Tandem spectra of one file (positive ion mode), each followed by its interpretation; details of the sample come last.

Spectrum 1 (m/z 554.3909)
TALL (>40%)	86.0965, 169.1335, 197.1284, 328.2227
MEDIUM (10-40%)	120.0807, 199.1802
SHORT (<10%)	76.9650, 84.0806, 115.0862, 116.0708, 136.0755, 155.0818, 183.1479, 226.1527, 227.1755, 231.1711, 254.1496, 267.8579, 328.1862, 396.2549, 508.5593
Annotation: Likely formula C28H51N5O6 ([M+H]+, ion C28H52N5O6+). Likely class: Polypeptides. Observed at 2.8 min.
Peak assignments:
- 86.0965: C5H12N+
- 120.0807: C8H10N+
- 136.0755: C8H10NO+
- 169.1335: C9H17N2O+
- 197.1284: C10H17N2O2+
- 199.1802: C11H23N2O+
- 227.1755: C12H23N2O2+
- 231.1711: C11H23N2O3+
- 328.1862: C15H26N3O5+
- 328.2227: C16H30N3O4+

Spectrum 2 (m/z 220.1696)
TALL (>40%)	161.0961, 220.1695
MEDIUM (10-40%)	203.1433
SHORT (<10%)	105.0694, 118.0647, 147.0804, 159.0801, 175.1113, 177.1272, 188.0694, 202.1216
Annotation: Ion formula C14H22NO+; adduct and structure open. Observed at 2.8 min.
Peak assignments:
- 147.0804: C10H11O+ (C4H11N lost)
- 161.0961: C11H13O+ (C3H9N lost)
- 177.1272: C12H17O+ (C2H5N lost)
- 203.1433: C14H19O+ (NH3 lost)
- 220.1695: C14H22NO+ (precursor)

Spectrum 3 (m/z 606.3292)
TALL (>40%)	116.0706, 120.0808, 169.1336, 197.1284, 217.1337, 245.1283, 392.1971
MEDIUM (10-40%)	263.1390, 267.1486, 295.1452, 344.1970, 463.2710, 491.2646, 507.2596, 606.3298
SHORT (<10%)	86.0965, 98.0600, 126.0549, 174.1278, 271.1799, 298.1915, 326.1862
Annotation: Likely formula C33H43N5O6 ([M+H]+, ion C33H44N5O6+). Likely class: Polypeptides. Observed at 2.9 min.
Peak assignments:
- 86.0965: C5H12N+
- 98.0600: C5H8NO+
- 116.0706: C5H10NO2+
- 120.0808: C8H10N+
- 169.1336: C9H17N2O+
- 197.1284: C10H17N2O2+
- 217.1337: C13H17N2O+
- 245.1283: C14H17N2O2+
- 263.1390: C14H19N2O3+
- 267.1486: C17H19N2O+
- 271.1799: C17H23N2O+
- 295.1452: C18H19N2O2+
- 326.1862: C19H24N3O2+
- 344.1970: C19H26N3O3+
- 392.1971: C23H26N3O3+
- 463.2710: C27H35N4O3+ (C6H9NO3 lost)
- 491.2646: C28H35N4O4+ (C5H9NO2 lost)
- 507.2596: C28H35N4O5+ (C5H9NO lost)
- 606.3298: C33H44N5O6+ (precursor)
Candidates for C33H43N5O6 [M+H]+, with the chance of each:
- CC(C)C(N)C(=O)N1CCCC1C(=O)NC(Cc1ccccc1)C(=O)NC(Cc1ccccc1)C(=O)N1CCCC1C(=O)O (in silico) 0.22
- other 0.78

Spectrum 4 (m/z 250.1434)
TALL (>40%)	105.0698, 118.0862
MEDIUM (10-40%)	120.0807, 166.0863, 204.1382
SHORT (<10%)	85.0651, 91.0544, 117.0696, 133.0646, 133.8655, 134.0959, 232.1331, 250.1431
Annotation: Ion formula C14H20NO3+; adduct and structure open. Likely class: Carboxylic acids and derivatives. Observed at 3.2 min.
Peak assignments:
- 105.0698: C8H9+ (C6H11NO3 lost)
- 118.0862: C5H12NO2+ (C9H8O lost)
- 120.0807: C8H10N+ (C6H10O3 lost)
- 133.0646: C9H9O+ (C5H11NO2 lost)
- 166.0863: C9H12NO2+ (C5H8O lost)
- 204.1382: C13H18NO+ (CH2O2 lost)
- 250.1431: C14H20NO3+ (precursor)

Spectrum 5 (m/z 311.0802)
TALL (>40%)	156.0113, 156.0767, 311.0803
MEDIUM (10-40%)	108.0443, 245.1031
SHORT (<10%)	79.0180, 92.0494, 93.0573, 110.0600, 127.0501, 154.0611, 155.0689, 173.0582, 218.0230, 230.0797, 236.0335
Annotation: C12H14N4O4S, seen as [M+H]+. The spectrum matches Sulfadimethoxine, COc1cc(NS(=O)(=O)c2ccc(N)cc2)nc(OC)n1 (MSI level 2). Belongs to Benzenoids / Benzene and substituted derivatives. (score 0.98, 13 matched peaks). Observed at 2.9 min.
Peak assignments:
- 92.0494: C6H6N+
- 108.0443: C6H6NO+
- 110.0600: C6H8NO+
- 127.0501: C5H7N2O2+ (C7H8N2O2S lost)
- 154.0611: C6H8N3O2+ (C6H7NO2S lost)
- 156.0113: C6H6NO2S+ (C6H9N3O2 lost)
- 156.0767: C6H10N3O2+ (C6H5NO2S lost)
- 218.0230: C6H8N3O4S+ (C6H7N lost)
- 245.1031: C12H13N4O2+ (H2O2S lost)
- 311.0803: C12H15N4O4S+ (precursor)

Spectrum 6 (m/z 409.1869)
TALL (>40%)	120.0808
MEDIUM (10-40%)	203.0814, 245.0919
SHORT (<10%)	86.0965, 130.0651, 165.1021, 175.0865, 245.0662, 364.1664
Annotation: Likely formula C22H24N4O4 ([M+H]+, ion C22H25N4O4+). Likely class: Carboxylic acids and derivatives. Observed at 2.7 min.
Peak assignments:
- 120.0808: C8H10N+
- 165.1021: C9H13N2O+
- 203.0814: C11H11N2O2+
- 245.0919: C13H13N2O3+ (C9H12N2O lost)
Candidates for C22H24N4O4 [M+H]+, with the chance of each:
- NC(=O)C(Cc1ccccc1)NC(=O)CC1NC(=O)C(Cc2ccccc2)NC1=O 0.50
- other 0.50

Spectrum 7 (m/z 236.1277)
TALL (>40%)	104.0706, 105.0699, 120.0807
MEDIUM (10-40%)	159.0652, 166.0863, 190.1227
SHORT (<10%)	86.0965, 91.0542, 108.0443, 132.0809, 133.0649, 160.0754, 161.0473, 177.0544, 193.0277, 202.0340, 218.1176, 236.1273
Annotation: Likely formula C13H17NO3 ([M+H]+, ion C13H18NO3+). Likely class: Carboxylic acids and derivatives. Observed at 2.9 min.
Peak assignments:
- 91.0542: C7H7+ (C6H11NO3 lost)
- 104.0706: C4H10NO2+ (C9H8O lost)
- 105.0699: C8H9+ (C5H9NO3 lost)
- 108.0443: C6H6NO+ (C7H12O2 lost)
- 120.0807: C8H10N+ (C5H8O3 lost)
- 133.0649: C9H9O+ (C4H9NO2 lost)
- 166.0863: C9H12NO2+ (C4H6O lost)
- 190.1227: C12H16NO+ (CH2O2 lost)
- 236.1273: C13H18NO3+ (precursor)

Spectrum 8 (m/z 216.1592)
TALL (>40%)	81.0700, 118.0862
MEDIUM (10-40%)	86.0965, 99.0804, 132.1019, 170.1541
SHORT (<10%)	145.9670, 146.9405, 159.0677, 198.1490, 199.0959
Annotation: Likely formula C11H21NO3 ([M+H]+, ion C11H22NO3+). Likely class: Carboxylic acids and derivatives. Observed at 3.1 min.
Peak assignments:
- 81.0700: C6H9+ (C5H13NO3 lost)
- 86.0965: C5H12N+ (C6H10O3 lost)
- 99.0804: C6H11O+ (C5H11NO2 lost)
- 118.0862: C5H12NO2+ (C6H10O lost)
- 132.1019: C6H14NO2+ (C5H8O lost)
- 170.1541: C10H20NO+ (CH2O2 lost)

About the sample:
Organism: Homo sapiens
Instrument: Q Exactive
Method: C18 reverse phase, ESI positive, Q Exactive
Clinical group: no disease reported
Extract: methanol-water (1:1)
Material: tooth powder
Title: phase2 1000 teeth
Keywords: Teeth, Stains
